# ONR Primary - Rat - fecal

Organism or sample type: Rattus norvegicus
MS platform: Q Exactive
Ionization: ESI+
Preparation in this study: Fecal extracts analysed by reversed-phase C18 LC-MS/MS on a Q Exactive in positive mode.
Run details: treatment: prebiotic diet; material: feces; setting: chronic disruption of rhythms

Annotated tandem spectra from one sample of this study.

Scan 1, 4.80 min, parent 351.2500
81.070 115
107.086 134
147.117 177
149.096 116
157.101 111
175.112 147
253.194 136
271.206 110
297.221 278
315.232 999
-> Likely formula C21H34O4 ([M+H]+, ion C21H35O4+). Likely class: Steroids and steroid derivatives.
Peaks:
  81.070 = C6H9+
  107.086 = C8H11+
  147.117 = C11H15+
  149.096 = C10H13O+
  157.101 = C12H13+ (loss of C9H22O4)
  175.112 = C12H15O+ (loss of C9H20O3)
  253.194 = C19H25+ (loss of C2H10O4)
  271.206 = C19H27O+ (loss of C2H8O3)
  297.221 = C21H29O+ (loss of 3 H2O)
  315.232 = C21H31O2+ (loss of 2 H2O)
Ranked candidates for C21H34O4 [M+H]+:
  3alpha,20alpha,21-Trihydroxy-5beta-pregnane-11-one, CC12CC(=O)C3C(CCC4CC(O)CCC43C)C1CCC2C(O)CO (30%)
  Pregnanetriolone, CC(O)C1(O)CCC2C3CCC4CC(O)CCC4(C)C3C(=O)CC21C (7%)
  not listed (63%)

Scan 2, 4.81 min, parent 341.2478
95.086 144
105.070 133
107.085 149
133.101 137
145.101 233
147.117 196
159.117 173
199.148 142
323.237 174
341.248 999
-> Composition C23H33O2+; not identified further.
Peaks:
  95.086 = C7H11+
  105.070 = C8H9+
  107.085 = C8H11+
  133.101 = C10H13+
  145.101 = C11H13+ (loss of C12H20O2)
  147.117 = C11H15+ (loss of C12H18O2)
  159.117 = C12H15+ (loss of C11H18O2)
  199.148 = C15H19+ (loss of C8H14O2)
  323.237 = C23H31O+ (loss of H2O)
  341.248 = C23H33O2+ precursor

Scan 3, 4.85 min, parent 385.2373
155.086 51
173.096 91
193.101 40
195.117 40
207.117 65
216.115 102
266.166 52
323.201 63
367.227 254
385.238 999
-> Composition C24H33O4+; not identified further.
Peaks:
  155.086 = C12H11+
  173.096 = C12H13O+
  193.101 = C15H13+ (loss of C9H20O4)
  195.117 = C15H15+ (loss of C9H18O4)
  207.117 = C16H15+ (loss of C8H18O4)
  216.115 = C14H16O2+•
  266.166 = C19H22O+•
  323.201 = C22H27O2+ (loss of C2H6O2)
  367.227 = C24H31O3+ (loss of H2O)
  385.238 = C24H33O4+ precursor

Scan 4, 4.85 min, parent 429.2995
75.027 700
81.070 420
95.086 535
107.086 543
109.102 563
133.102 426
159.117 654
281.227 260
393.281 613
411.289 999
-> Composition C27H41O4+; not identified further.
Peaks:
  81.070 = C6H9+
  95.086 = C7H11+
  107.086 = C8H11+
  109.102 = C8H13+
  133.102 = C10H13+
  159.117 = C12H15+
  281.227 = C21H29+ (loss of C6H12O4)
  393.281 = C27H37O2+ (loss of 2 H2O)
  411.289 = C27H39O3+ (loss of H2O)

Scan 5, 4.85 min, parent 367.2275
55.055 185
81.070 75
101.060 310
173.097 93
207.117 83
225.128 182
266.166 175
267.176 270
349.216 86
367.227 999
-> Ion formula probably C24H31O3+.
Peaks:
  55.055 = C4H7+
  81.070 = C6H9+
  101.060 = C5H9O2+
  173.097 = C12H13O+ (loss of C12H18O2)
  207.117 = C16H15+ (loss of C8H16O3)
  225.128 = C16H17O+ (loss of C8H14O2)
  266.166 = C19H22O+•
  267.176 = C19H23O+ (loss of C5H8O2)
  349.216 = C24H29O2+ (loss of H2O)
  367.227 = C24H31O3+ precursor

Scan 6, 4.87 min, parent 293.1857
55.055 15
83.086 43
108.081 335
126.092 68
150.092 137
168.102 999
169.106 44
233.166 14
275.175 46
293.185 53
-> Composition C16H25N2O3+; not identified further.
Peaks:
  83.086 = C6H11+
  108.081 = C7H10N+ (loss of C9H15NO3)
  126.092 = C7H12NO+ (loss of C9H13NO2)
  150.092 = C9H12NO+ (loss of C7H13NO2)
  168.102 = C9H14NO2+ (loss of C7H11NO)
  275.175 = C16H23N2O2+ (loss of H2O)
  293.185 = C16H25N2O3+ precursor

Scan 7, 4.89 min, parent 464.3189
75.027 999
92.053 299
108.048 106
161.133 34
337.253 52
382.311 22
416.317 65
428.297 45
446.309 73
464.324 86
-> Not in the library, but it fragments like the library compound (CSCCNC1CCC2(C)C(C1)CC(O)C1C2CC(O)C2(C)C(C(C)CCC(=O)O)CCC12) offset by -18.0106 = -H2O. Ion formula C27H46NO3S+. The link is tentative.
Peaks:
  75.027 = C3H7S+
  92.053 = C3H10NS+
  161.133 = C12H17+
  337.253 = C24H33O+ (loss of C3H13NO2S)
  428.297 = C27H42NOS+ (loss of 2 H2O)
  446.309 = C27H44NO2S+ (loss of H2O)
  464.324 = C27H46NO3S+ precursor

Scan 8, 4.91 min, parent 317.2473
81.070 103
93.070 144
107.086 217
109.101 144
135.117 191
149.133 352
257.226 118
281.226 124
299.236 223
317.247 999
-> Composition C21H33O2+; not identified further.
Peaks:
  81.070 = C6H9+
  93.070 = C7H9+
  107.086 = C8H11+
  109.101 = C8H13+
  135.117 = C10H15+ (loss of C11H18O2)
  149.133 = C11H17+ (loss of C10H16O2)
  257.226 = C19H29+ (loss of C2H4O2)
  281.226 = C21H29+ (loss of 2 H2O)
  299.236 = C21H31O+ (loss of H2O)
  317.247 = C21H33O2+ precursor
